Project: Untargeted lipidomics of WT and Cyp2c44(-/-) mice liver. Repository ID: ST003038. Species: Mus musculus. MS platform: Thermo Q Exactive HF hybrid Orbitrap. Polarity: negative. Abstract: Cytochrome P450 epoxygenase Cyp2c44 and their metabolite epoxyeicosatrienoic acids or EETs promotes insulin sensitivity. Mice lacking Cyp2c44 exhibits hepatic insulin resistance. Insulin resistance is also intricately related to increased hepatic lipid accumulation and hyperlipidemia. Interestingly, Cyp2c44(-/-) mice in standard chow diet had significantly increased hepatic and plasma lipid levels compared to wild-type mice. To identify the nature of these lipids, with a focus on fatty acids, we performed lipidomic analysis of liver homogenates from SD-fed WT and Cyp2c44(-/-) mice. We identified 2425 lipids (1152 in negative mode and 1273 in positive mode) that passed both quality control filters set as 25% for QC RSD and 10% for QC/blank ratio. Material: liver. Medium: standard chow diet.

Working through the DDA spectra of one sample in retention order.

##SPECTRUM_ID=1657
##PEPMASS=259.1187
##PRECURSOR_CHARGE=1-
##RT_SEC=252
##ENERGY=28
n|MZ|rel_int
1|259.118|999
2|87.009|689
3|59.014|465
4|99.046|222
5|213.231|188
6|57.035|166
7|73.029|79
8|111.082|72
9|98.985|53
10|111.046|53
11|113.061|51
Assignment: The ion is C12H19O6-. Estimated probability 1.00.
Fragment ions: 259.118: C12H19O6- precursor | 113.061: C6H9O2- | 111.082: C7H11O- | 111.046: C6H7O2- | 99.046: C5H7O2- | 87.009: C3H3O3- | 73.029: C3H5O2- | 59.014: C2H3O2- | 57.035: C3H5O-

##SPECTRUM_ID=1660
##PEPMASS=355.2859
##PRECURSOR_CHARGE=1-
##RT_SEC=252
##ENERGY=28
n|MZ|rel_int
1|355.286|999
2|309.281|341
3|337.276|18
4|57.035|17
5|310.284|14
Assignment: The ion is C21H39O4-. Estimated probability 1.00.
Fragment ions: 355.286: C21H39O4- precursor | 337.276: C21H37O3- | 309.281: C20H37O2- | 57.035: C3H5O-

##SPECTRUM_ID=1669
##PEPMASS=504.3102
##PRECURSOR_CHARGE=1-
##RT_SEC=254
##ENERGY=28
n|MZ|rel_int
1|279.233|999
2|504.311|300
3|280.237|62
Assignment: The ion is C25H47NO7P-. Class: Glycerophospholipids. Estimated probability 1.00.
Fragment ions: 504.311: C25H47NO7P- precursor | 279.233: C18H31O2-

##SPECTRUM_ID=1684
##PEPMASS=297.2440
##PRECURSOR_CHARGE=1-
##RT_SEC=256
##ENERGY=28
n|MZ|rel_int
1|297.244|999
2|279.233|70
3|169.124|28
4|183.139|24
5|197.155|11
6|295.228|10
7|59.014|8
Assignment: The ion is C18H33O3-. Estimated probability 1.00.
Fragment ions: 297.244: C18H33O3- precursor | 279.233: C18H31O2- | 197.155: C12H21O2- | 183.139: C11H19O2- | 169.124: C10H17O2- | 59.014: C2H3O2-

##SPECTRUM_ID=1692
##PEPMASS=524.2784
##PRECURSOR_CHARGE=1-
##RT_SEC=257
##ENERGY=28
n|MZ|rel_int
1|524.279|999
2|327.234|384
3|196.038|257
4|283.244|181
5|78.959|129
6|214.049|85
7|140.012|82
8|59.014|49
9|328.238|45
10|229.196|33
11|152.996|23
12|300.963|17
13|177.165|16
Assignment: lysophosphatidylethanolamine; LPE 22:6; C27H44NO7P; [M-H]-.
Fragment ions: 524.279: C27H43NO7P- precursor | 327.234: C22H31O2- | 283.244: C21H31- | 229.196: C17H25- | 214.049: C5H13NO6P- | 196.038: C5H11NO5P- | 177.165: C13H21- | 152.996: C3H6O5P- | 140.012: C2H7NO4P- | 78.959: O3P- | 59.014: C2H3O2-

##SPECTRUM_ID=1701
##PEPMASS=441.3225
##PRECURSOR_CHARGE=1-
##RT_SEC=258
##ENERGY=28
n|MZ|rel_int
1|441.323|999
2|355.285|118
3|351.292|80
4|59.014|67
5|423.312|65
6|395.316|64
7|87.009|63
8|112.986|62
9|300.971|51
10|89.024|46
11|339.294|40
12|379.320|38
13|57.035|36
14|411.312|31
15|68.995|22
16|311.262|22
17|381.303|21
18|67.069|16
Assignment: The ion is C25H45O6-. Estimated probability 0.98.
Fragment ions: 441.323: C25H45O6- precursor | 423.312: C25H43O5- | 411.312: C24H43O5- | 395.316: C24H43O4- | 381.303: C23H41O4- | 355.285: C21H39O4- | 351.292: C22H39O3- | 89.024: C3H5O3- | 87.009: C3H3O3- | 59.014: C2H3O2- | 57.035: C3H5O-

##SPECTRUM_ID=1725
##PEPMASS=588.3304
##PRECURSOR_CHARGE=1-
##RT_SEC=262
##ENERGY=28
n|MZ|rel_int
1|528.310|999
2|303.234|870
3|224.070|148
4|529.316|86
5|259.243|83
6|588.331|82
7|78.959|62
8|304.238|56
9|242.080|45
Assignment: Level 3: LPC 20:4 | C28H50NO7P | [M+HCOO]-.
Fragment ions: 588.331: C29H51NO9P- precursor | 528.310: C27H47NO7P- | 303.234: C20H31O2- | 259.243: C19H31- | 242.080: C7H17NO6P- | 224.070: C7H15NO5P- | 78.959: O3P-

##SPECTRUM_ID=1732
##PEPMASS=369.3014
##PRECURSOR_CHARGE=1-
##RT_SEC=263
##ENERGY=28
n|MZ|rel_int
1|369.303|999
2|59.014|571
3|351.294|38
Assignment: The ion is C22H41O4-. Estimated probability 1.00.
Fragment ions: 369.303: C22H41O4- precursor | 59.014: C2H3O2-

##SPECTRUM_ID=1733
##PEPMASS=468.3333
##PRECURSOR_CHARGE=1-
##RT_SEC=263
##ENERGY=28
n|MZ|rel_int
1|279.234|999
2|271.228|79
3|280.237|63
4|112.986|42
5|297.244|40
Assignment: Formula only (level 4): ion C26H46NO6-; adduct uncertain.
Fragment ions: 297.244: C18H33O3- | 279.234: C18H31O2- | 271.228: C16H31O3-

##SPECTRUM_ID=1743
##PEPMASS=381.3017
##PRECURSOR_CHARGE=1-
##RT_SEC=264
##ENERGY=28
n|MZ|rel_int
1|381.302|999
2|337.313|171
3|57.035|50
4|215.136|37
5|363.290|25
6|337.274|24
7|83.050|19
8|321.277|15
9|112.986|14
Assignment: Likely formula C23H42O4 ([M-H]-, ion C23H41O4-). Estimated probability 0.96.
Possible structures for C23H42O4 [M-H]- (probability): CCCCCCCCCCCC(C(C)C(=O)O)C1(CCCCC(=O)O)CC1, p=0.07 | CCCCCCCCCCCCCCCC1(C)CC2(C)OC(=O)CC2OO1, p=0.04 | 3-[1-(6-carboxyhexyl)cyclopropyl]-2-methyldodecanoic acid, CCCCCCCCCC(C(C)C(=O)O)C1(CCCCCCC(=O)O)CC1, p=0.03 | not listed, p=0.86
Fragment ions: 381.302: C23H41O4- precursor | 363.290: C23H39O3- | 337.313: C22H41O2- | 83.050: C5H7O- | 57.035: C3H5O-

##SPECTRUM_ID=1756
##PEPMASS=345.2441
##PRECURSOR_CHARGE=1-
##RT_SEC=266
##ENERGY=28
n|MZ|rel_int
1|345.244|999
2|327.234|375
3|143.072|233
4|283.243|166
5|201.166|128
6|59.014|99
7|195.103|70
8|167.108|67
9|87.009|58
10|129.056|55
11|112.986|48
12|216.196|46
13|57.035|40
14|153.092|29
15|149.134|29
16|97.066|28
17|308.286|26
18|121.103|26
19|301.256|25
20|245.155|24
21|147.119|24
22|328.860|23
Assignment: The ion is C22H33O3-. Estimated probability 1.00.
Fragment ions: 345.244: C22H33O3- precursor | 327.234: C22H31O2- | 283.243: C21H31- | 245.155: C16H21O2- | 201.166: C15H21- | 195.103: C11H15O3- | 167.108: C10H15O2- | 153.092: C9H13O2- | 149.134: C11H17- | 147.119: C11H15- | 143.072: C7H11O3- | 129.056: C6H9O3- | 121.103: C9H13- | 97.066: C6H9O- | 87.009: C3H3O3- | 59.014: C2H3O2- | 57.035: C3H5O-

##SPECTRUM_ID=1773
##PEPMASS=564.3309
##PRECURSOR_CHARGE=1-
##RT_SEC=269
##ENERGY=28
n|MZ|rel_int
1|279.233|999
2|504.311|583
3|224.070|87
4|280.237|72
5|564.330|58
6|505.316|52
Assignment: [M+HCOO]- of LPC 18:2, C26H50NO7P (rule-based lipid annotation).
Fragment ions: 564.330: C27H51NO9P- precursor | 504.311: C25H47NO7P- | 279.233: C18H31O2- | 224.070: C7H15NO5P-

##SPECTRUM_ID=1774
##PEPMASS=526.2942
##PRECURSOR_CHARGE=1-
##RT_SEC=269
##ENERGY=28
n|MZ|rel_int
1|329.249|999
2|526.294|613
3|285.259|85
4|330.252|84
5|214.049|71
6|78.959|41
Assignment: LPE 22:5, C27H46NO7P, [M-H]-; lysophosphatidylethanolamine by its class-specific fragments. The chain is known only by its carbons and double bonds.
Fragment ions: 526.294: C27H45NO7P- precursor | 329.249: C22H33O2- | 285.259: C21H33- | 214.049: C5H13NO6P- | 78.959: O3P-

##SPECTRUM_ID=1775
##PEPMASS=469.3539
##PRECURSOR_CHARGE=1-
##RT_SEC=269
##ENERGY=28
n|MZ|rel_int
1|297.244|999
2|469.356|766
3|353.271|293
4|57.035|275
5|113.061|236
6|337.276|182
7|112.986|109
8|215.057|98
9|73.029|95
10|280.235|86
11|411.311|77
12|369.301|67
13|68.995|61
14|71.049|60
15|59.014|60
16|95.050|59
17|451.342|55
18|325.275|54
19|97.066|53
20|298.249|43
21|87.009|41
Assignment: Likely formula C27H50O6 ([M-H]-, ion C27H49O6-). Estimated probability 0.96.
Fragment ions: 469.356: C27H49O6- precursor | 411.311: C24H43O5- | 369.301: C22H41O4- | 353.271: C21H37O4- | 337.276: C21H37O3- | 325.275: C20H37O3- | 297.244: C18H33O3- | 215.057: C9H11O6- | 113.061: C6H9O2- | 97.066: C6H9O- | 95.050: C6H7O- | 87.009: C3H3O3- | 73.029: C3H5O2- | 59.014: C2H3O2- | 57.035: C3H5O-

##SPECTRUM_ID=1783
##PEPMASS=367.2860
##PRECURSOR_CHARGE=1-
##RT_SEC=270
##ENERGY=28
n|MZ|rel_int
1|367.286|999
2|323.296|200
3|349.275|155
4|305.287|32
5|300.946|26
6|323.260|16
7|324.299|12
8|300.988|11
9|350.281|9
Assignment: Likely formula C22H40O4 ([M-H]-, ion C22H39O4-). Class: Fatty Acyls. Estimated probability 0.98.
Fragment ions: 367.286: C22H39O4- precursor | 349.275: C22H37O3- | 323.296: C21H39O2- | 323.260: C20H35O3- | 305.287: C21H37O-

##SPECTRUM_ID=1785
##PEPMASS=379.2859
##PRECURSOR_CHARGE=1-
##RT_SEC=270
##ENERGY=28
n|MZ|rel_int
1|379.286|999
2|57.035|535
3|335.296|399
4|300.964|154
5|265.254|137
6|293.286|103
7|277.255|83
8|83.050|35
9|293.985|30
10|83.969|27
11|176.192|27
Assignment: Likely formula C23H40O4 ([M-H]-, ion C23H39O4-). Estimated probability 0.98.
Fragment ions: 379.286: C23H39O4- precursor | 335.296: C22H39O2- | 293.286: C20H37O- | 277.255: C19H33O- | 265.254: C18H33O- | 83.050: C5H7O- | 57.035: C3H5O-

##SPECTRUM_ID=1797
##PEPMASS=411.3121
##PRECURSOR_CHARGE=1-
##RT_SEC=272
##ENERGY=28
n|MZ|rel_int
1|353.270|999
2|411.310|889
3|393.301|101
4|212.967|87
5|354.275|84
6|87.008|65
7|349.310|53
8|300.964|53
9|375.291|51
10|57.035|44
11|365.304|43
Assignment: The ion is C24H43O5-. Estimated probability 1.00.
Fragment ions: 411.310: C24H43O5- precursor | 393.301: C24H41O4- | 375.291: C24H39O3- | 353.270: C21H37O4- | 87.008: C3H3O3- | 57.035: C3H5O-

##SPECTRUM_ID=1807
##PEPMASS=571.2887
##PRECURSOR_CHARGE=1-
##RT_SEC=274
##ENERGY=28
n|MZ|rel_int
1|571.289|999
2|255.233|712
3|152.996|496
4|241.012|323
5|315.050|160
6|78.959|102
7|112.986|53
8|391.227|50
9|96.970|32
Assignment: Level 3: LPI 16:0 | C25H49O12P | [M-H]-.
Fragment ions: 571.289: C25H48O12P- precursor | 391.227: C19H36O6P- | 315.050: C9H16O10P- | 255.233: C16H31O2- | 241.012: C6H10O8P- | 152.996: C3H6O5P- | 96.970: H2O4P- | 78.959: O3P-

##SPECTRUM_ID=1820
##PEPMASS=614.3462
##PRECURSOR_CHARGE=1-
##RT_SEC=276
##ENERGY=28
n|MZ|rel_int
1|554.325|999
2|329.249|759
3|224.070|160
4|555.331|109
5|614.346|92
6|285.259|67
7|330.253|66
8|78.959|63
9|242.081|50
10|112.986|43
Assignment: LPC 22:5, C30H52NO7P, [M+HCOO]-; lysophosphatidylcholine by its class-specific fragments. The chain is known only by its carbons and double bonds.
Fragment ions: 614.346: C31H53NO9P- precursor | 554.325: C29H49NO7P- | 329.249: C22H33O2- | 285.259: C21H33- | 242.081: C7H17NO6P- | 224.070: C7H15NO5P- | 78.959: O3P-

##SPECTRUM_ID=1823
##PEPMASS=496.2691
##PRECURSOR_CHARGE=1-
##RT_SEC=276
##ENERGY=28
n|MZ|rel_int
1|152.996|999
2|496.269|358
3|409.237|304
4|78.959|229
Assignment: The ion is C22H43NO9P-. Estimated probability 1.00.
Fragment ions: 496.269: C22H43NO9P- precursor | 409.237: C19H38O7P- | 152.996: C3H6O5P- | 78.959: O3P-
